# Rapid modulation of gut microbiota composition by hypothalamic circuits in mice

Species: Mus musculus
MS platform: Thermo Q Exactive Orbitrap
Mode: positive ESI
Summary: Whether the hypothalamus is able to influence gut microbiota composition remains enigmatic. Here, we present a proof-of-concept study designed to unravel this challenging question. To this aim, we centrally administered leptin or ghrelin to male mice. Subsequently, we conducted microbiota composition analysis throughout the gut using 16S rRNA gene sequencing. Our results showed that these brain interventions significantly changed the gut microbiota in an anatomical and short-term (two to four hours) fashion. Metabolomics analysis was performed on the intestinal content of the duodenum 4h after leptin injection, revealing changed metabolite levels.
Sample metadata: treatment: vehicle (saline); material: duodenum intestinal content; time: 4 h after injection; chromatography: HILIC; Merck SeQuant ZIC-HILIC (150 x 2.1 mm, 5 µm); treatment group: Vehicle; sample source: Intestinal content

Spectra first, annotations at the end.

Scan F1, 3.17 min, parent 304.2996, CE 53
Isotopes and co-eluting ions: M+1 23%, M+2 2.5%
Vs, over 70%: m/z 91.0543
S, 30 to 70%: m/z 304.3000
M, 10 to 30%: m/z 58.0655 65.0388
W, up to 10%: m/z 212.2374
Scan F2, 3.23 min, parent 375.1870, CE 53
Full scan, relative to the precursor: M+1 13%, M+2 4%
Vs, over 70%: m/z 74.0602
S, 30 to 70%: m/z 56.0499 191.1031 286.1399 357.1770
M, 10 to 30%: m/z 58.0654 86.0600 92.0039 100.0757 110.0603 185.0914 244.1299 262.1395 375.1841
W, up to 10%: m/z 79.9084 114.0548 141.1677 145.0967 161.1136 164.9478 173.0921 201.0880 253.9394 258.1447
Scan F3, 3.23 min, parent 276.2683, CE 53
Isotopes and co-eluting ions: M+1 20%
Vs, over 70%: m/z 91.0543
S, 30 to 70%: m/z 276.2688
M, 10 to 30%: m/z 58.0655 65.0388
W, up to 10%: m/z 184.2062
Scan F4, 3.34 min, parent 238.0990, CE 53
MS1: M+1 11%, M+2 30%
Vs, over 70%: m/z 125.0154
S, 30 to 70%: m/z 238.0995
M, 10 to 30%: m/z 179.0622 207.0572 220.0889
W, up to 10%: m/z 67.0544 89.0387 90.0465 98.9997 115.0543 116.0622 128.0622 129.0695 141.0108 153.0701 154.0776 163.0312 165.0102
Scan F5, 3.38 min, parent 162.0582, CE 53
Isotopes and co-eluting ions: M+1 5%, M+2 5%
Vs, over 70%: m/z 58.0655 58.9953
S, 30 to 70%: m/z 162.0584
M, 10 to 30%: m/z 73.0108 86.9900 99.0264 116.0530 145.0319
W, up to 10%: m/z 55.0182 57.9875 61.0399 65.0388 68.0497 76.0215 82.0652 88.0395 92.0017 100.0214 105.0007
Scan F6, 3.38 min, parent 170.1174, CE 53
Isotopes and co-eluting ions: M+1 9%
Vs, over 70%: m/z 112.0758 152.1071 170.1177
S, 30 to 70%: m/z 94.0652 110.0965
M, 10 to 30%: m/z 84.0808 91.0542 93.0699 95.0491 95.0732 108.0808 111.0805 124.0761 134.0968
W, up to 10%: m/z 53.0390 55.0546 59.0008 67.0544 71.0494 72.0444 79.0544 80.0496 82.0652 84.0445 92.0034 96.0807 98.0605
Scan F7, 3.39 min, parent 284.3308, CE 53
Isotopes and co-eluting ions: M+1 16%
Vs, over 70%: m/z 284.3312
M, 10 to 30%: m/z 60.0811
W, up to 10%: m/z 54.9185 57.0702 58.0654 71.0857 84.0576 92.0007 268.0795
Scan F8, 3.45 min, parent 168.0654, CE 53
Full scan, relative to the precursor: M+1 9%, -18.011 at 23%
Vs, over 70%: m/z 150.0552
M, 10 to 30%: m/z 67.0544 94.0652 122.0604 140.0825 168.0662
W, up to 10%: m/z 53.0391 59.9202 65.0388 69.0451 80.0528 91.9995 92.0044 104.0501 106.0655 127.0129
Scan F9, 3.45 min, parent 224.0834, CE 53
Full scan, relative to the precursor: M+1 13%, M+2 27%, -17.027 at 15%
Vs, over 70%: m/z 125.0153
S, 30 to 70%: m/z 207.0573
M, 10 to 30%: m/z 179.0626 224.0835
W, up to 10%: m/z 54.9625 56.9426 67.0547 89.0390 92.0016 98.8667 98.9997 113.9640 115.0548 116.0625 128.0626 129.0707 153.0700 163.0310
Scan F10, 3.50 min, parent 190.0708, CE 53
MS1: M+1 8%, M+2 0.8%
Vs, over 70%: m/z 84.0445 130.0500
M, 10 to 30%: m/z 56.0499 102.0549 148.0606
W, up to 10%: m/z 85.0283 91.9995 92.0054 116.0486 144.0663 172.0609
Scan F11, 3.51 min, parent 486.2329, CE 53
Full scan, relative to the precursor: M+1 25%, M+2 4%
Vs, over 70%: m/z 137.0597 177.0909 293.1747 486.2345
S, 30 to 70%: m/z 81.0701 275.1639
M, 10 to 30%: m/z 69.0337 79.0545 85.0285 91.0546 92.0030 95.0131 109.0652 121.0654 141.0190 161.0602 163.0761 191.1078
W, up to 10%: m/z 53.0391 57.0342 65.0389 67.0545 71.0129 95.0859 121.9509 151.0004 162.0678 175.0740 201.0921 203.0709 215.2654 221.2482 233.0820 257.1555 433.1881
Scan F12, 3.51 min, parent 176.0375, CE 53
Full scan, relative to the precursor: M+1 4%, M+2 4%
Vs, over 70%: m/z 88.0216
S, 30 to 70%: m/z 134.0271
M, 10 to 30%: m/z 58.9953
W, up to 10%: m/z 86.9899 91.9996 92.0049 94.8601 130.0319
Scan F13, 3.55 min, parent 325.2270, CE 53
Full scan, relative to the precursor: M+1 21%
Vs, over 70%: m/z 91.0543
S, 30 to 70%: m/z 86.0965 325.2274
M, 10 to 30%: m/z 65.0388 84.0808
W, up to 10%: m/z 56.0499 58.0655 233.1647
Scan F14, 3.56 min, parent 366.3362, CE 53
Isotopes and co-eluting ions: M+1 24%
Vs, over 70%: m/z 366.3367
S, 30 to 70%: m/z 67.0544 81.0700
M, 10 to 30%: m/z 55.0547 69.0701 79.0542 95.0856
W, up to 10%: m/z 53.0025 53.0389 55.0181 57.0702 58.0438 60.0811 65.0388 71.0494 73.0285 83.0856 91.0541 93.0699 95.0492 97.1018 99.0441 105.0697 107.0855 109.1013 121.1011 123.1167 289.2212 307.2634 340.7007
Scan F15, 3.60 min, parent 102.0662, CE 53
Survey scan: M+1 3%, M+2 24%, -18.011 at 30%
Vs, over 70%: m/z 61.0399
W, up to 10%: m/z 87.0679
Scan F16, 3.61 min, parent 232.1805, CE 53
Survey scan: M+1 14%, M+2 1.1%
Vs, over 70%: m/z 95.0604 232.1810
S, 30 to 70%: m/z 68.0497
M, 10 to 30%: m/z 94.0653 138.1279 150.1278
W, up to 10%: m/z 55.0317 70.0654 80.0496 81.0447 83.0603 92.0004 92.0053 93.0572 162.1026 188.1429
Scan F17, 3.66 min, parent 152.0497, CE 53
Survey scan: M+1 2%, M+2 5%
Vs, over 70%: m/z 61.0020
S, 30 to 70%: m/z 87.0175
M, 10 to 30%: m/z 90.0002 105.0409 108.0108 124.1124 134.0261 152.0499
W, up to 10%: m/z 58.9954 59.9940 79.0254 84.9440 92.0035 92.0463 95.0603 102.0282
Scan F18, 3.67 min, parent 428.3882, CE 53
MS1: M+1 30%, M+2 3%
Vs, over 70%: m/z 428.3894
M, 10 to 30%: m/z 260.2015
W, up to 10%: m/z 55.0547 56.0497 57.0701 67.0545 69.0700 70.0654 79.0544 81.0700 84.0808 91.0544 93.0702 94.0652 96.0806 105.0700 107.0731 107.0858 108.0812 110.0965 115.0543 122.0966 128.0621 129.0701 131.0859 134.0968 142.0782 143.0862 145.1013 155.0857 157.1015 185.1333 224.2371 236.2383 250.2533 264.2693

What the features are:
F1 (304.2996): Benzododecinium, CCCCCCCCCCCC[N+](C)(C)Cc1ccccc1 or a close isomer (C21H38N, [M]+). Likely class: Benzene and substituted derivatives.
Peaks:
- 58.0655 C3H8N+
- 65.0388 C5H5+
- 91.0543 C7H7+
- 212.2374 C14H30N+ (C7H8 lost)
- 304.3000 precursor
Candidates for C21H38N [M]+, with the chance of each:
- Benzododecinium, CCCCCCCCCCCC[N+](C)(C)Cc1ccccc1 97%
- other 3%
F2 (375.1870): Likely formula C15H26N4O7 ([M+H]+, ion C15H27N4O7+).
Peaks:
- 56.0499 C3H6N+
- 58.0654 C3H8N+
- 74.0602 C3H8NO+
- 86.0600 C4H8NO+
- 100.0757 C5H10NO+
- 110.0603 C6H8NO+
- 114.0548 C5H8NO2+
- 145.0967 C6H13N2O2+
- 173.0921 C7H13N2O3+
- 185.0914 C8H13N2O3+
- 191.1031 C7H15N2O4+
- 201.0880 C8H13N2O4+
- 244.1299 C10H18N3O4+
- 258.1447 C11H20N3O4+
- 262.1395 C10H20N3O5+
- 286.1399 C12H20N3O5+ (C3H7NO2 lost)
- 357.1770 C15H25N4O6+ (H2O lost)
- 375.1841 precursor
F3 (276.2683): Ion formula C19H34N+; adduct and structure open. Likely class: Benzene and substituted derivatives.
Peaks:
- 58.0655 C3H8N+
- 65.0388 C5H5+
- 91.0543 C7H7+
- 184.2062 C12H26N+ (C7H8 lost)
- 276.2688 precursor
F4 (238.0990): [M+H]+, C13H16ClNO, CNC1(c2ccccc2Cl)CCCCC1=O, Ketamine [level 2]. Class: Benzenoids / Benzene and substituted derivatives.
Peaks:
- 67.0544 C5H7+
- 115.0543 C9H7+
- 125.0154 C7H6Cl+ chlorobenzyl
- 129.0695 C10H9+
- 141.0108 C7H6ClO+ (C6H11N lost)
- 163.0312 C10H8Cl+ (C3H9NO lost)
- 165.0102 C9H6ClO+ (C4H11N lost)
- 179.0622 C11H12Cl+ (C2H5NO lost)
- 207.0572 C12H12ClO+ (CH5N lost)
- 220.0889 C13H15ClN+ (H2O lost)
- 238.0995 precursor
F5 (162.0582): Likely formula C6H11NO2S ([M+H]+, ion C6H12NO2S+). Likely class: Carboxylic acids and derivatives.
Peaks:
- 58.0655 C3H8N+
- 58.9953 C2H3S+
- 73.0108 C3H5S+ (C3H7NO2 lost)
- 86.9900 C3H3OS+ (C3H9NO lost)
- 88.0395 C3H6NO2+ (C3H6S lost)
- 99.0264 C5H7S+ (CH5NO2 lost)
- 105.0007 C3H5O2S+ (C3H7N lost)
- 116.0530 C5H10NS+ (CH2O2 lost)
- 145.0319 C6H9O2S+ (NH3 lost)
- 162.0584 precursor
Candidates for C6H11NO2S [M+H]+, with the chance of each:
- CC1(C)NC(C(=O)O)CS1 29%
- 2-ethyl-1,3-thiazolidine-4-carboxylic acid, CCC1NC(C(=O)O)CS1 24%
- 6-methylthiomorpholine-3-carboxylic acid, CC1CNC(C(=O)O)CS1 4%
- other 43%
F6 (170.1174): Ion formula C9H16NO2+; adduct and structure open.
Peaks:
- 53.0390 C4H5+
- 55.0546 C4H7+
- 67.0544 C5H7+
- 71.0494 C4H7O+ (C5H9NO lost)
- 72.0444 C3H6NO+ (C6H10O lost)
- 79.0544 C6H7+ (C3H9NO2 lost)
- 80.0496 C5H6N+ (C4H10O2 lost)
- 82.0652 C5H8N+ (C4H8O2 lost)
- 84.0445 C4H6NO+ (C5H10O lost)
- 84.0808 C5H10N+ (C4H6O2 lost)
- 91.0542 C7H7+ (C2H9NO2 lost)
- 93.0699 C7H9+ (C2H7NO2 lost)
- 94.0652 C6H8N+ (C3H8O2 lost)
- 95.0491 C6H7O+ (C3H9NO lost)
- 96.0807 C6H10N+ (C3H6O2 lost)
- 98.0605 C5H8NO+ (C4H8O lost)
- 108.0808 C7H10N+ (C2H6O2 lost)
- 110.0965 C7H12N+ (C2H4O2 lost)
- 111.0805 C7H11O+ (C2H5NO lost)
- 112.0758 C6H10NO+ (C3H6O lost)
- 124.0761 C7H10NO+ (C2H6O lost)
- 134.0968 C9H12N+ (2 H2O lost)
- 152.1071 C9H14NO+ (H2O lost)
- 170.1177 precursor
F7 (284.3308): Likely formula C19H42N ([M]+, ion C19H42N+). Likely class: Organonitrogen compounds.
Peaks:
- 57.0702 C4H9+
- 58.0654 C3H8N+
- 60.0811 C3H10N+
- 71.0857 C5H11+
- 284.3312 precursor
Candidates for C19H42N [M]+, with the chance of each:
- cetrimonium, CCCCCCCCCCCCCCCC[N+](C)(C)C 17%
- other 83%
F8 (168.0654): Likely formula C8H9NO3 ([M+H]+, ion C8H10NO3+). Likely class: Pyridines and derivatives.
Peaks:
- 53.0391 C4H5+
- 67.0544 C5H7+
- 94.0652 C6H8N+ (C2H2O3 lost)
- 106.0655 C7H8N+ (CH2O3 lost)
- 122.0604 C7H8NO+ (CH2O2 lost)
- 150.0552 C8H8NO2+ (H2O lost)
- 168.0662 precursor
F9 (224.0834): Ion formula C12H15ClNO+; adduct and structure open. Likely class: Benzene and substituted derivatives.
Peaks:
- 89.0390 C7H5+
- 98.9997 C5H4Cl+
- 115.0548 C9H7+
- 125.0153 C7H6Cl+ (C5H9NO lost)
- 129.0707 C10H9+ (C2H6ClNO lost)
- 163.0310 C10H8Cl+ (C2H7NO lost)
- 179.0626 C11H12Cl+ (CH3NO lost)
- 207.0573 C12H12ClO+ (NH3 lost)
- 224.0835 precursor
F10 (190.0708): C7H11NO5, seen as [M+H]+. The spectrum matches N-acetyl-dl-glutamic acid, C(CC(NC(C)=O)C(=O)O)C(=O)O (MSI level 2). (Organic acids and derivatives / Carboxylic acids and derivatives).
Peaks:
- 56.0499 C3H6N+
- 84.0445 C4H6NO+
- 102.0549 C4H8NO2+ (C3H4O3 lost)
- 130.0500 C5H8NO3+ (piece *CC(NC(C)=O)C(=O)O)
- 144.0663 C6H10NO3+ (CH2O2 lost)
- 148.0606 C5H10NO4+ (C2H2O lost)
- 172.0609 C7H10NO4+ (H2O lost)
F11 (486.2329): Likely formula C23H32O10 ([M+NH4]+, ion C23H36NO10+).
Peaks:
- 53.0391 C4H5+
- 57.0342 C3H5O+
- 65.0389 C5H5+
- 67.0545 C5H7+
- 69.0337 C4H5O+
- 71.0129 C3H3O2+
- 79.0545 C6H7+
- 81.0701 C6H9+
- 85.0285 C4H5O2+
- 91.0546 C7H7+
- 95.0131 C5H3O2+
- 95.0859 C7H11+
- 109.0652 C7H9O+
- 121.0654 C8H9O+
- 137.0597 C8H9O2+
- 141.0190 C6H5O4+
- 161.0602 C10H9O2+
- 163.0761 C10H11O2+
- 177.0909 C11H13O2+
- 191.1078 C12H15O2+
- 201.0921 C13H13O2+
- 203.0709 C12H11O3+
- 233.0820 C13H13O4+
- 275.1639 C17H23O3+
- 293.1747 C17H25O4+
- 486.2345 precursor
F12 (176.0375): Ion formula C6H10NO3S+; adduct and structure open. Likely class: Carboxylic acids and derivatives.
Peaks:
- 58.9953 C2H3S+
- 86.9899 C3H3OS+ (C3H7NO2 lost)
- 88.0216 C3H6NS+ (C3H4O3 lost)
- 130.0319 C5H8NOS+ (CH2O2 lost)
- 134.0271 C4H8NO2S+ (C2H2O lost)
F13 (325.2270): C21H29N2O, seen as [M]+. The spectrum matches Denatonium, CC[N+](CC)(CC(=O)Nc1c(C)cccc1C)Cc1ccccc1 (MSI level 2). Compound class: Carboxylic acids and derivatives.
Peaks:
- 56.0499 C3H6N+
- 58.0655 C3H8N+
- 65.0388 C5H5+
- 84.0808 C5H10N+
- 86.0965 C5H12N+
- 91.0543 C7H7+ benzyl/tropylium
- 233.1647 C14H21N2O+ (C7H8 lost)
- 325.2274 precursor
F14 (366.3362): Likely formula C23H44NO2 ([M]+, ion C23H44NO2+).
Peaks:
- 53.0025 C3HO+
- 53.0389 C4H5+
- 55.0181 C3H3O+
- 55.0547 C4H7+
- 65.0388 C5H5+
- 67.0544 C5H7+
- 69.0701 C5H9+
- 79.0542 C6H7+
- 81.0700 C6H9+
- 83.0856 C6H11+
- 91.0541 C7H7+
- 93.0699 C7H9+
- 95.0492 C6H7O+
- 95.0856 C7H11+
- 99.0441 C5H7O2+
- 105.0697 C8H9+
- 107.0855 C8H11+
- 109.1013 C8H13+
- 307.2634 C20H35O2+ (C3H9N lost)
- 366.3367 precursor
F15 (102.0662): Ion formula C3H8N3O+; adduct and structure open.
F16 (232.1805): Likely formula C14H21N3 ([M+H]+, ion C14H22N3+).
Peaks:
- 68.0497 C4H6N+
- 80.0496 C5H6N+
- 93.0572 C6H7N+•
- 94.0653 C6H8N+
- 95.0604 C5H7N2+
- 138.1279 C9H16N+ (C5H6N2 lost)
- 150.1278 C10H16N+ (C4H6N2 lost)
- 162.1026 C9H12N3+ (C5H10 lost)
- 232.1810 precursor
F17 (152.0497): Unknown.
F18 (428.3882): Ion C29H50NO+; neutral C29H49NO, RDBE 6; structure open.
Peaks:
- 55.0547 C4H7+
- 56.0497 C3H6N+
- 57.0701 C4H9+
- 67.0545 C5H7+
- 69.0700 C5H9+
- 70.0654 C4H8N+
- 79.0544 C6H7+
- 81.0700 C6H9+
- 84.0808 C5H10N+
- 91.0544 C7H7+
- 93.0702 C7H9+
- 94.0652 C6H8N+
- 96.0806 C6H10N+
- 105.0700 C8H9+
- 107.0731 C7H9N+•
- 107.0858 C8H11+
- 108.0812 C7H10N+
- 110.0965 C7H12N+
- 115.0543 C9H7+
- 122.0966 C8H12N+
- 128.0621 C10H8+•
- 129.0701 C10H9+
- 131.0859 C10H11+
- 134.0968 C9H12N+
- 142.0782 C11H10+•
- 143.0862 C11H11+
- 145.1013 C11H13+
- 155.0857 C12H11+
- 157.1015 C12H13+
- 185.1333 C14H17+
- 224.2371 C15H30N+
- 236.2383 C16H30N+
- 250.2533 C17H32N+
- 260.2015 C17H26NO+
- 264.2693 C18H34N+
- 428.3894 precursor
